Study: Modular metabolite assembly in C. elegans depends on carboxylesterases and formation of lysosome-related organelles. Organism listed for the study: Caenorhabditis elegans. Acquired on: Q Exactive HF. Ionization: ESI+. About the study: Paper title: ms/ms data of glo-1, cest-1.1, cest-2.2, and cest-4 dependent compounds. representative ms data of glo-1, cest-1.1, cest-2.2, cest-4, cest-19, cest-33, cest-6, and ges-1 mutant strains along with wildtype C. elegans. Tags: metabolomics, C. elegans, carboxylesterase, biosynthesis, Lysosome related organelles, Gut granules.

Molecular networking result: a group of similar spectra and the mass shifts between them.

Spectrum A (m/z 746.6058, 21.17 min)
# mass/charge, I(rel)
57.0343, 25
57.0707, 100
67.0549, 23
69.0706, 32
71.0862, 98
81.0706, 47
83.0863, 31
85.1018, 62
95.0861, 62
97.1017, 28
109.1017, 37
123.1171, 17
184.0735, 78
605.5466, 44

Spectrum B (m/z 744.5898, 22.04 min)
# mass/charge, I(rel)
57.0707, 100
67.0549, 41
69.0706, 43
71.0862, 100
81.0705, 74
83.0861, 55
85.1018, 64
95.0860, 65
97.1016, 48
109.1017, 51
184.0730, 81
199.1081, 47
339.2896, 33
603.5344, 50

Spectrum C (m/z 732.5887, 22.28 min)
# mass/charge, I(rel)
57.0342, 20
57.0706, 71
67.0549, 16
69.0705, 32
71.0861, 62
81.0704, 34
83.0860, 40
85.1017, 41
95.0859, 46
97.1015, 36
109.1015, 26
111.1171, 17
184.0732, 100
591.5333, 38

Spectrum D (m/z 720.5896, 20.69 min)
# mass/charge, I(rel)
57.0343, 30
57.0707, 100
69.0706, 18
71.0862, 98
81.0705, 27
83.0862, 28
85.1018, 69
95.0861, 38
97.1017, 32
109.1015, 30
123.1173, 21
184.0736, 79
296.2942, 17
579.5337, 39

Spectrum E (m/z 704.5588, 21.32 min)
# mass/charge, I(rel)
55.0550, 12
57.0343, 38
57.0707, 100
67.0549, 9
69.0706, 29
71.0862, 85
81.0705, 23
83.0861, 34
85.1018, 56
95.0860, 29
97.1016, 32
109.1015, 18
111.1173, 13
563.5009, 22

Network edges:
C to A: +14.0172, +CH2
D to A: +26.0162, +C2H2
B to A: +2.0160, +H2
E to C: +28.0298, +C2H4

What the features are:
A: Level 3: PC O-34:1 | C42H84NO7P | [M+H]+.
C: Level 3: PC O-33:1 | C41H82NO7P | [M+H]+. Only the total of carbons and double bonds is known.
D: Level 3: PC O-32:0 | C40H82NO7P | [M+H]+.
B: [M+H]+ of PC O-34:2, C42H82NO7P (rule-based lipid annotation). Sum composition; the individual chains are not resolved.
E: Ion formula C39H79NO7P+; adduct and structure open. Class: Glycerophospholipids.
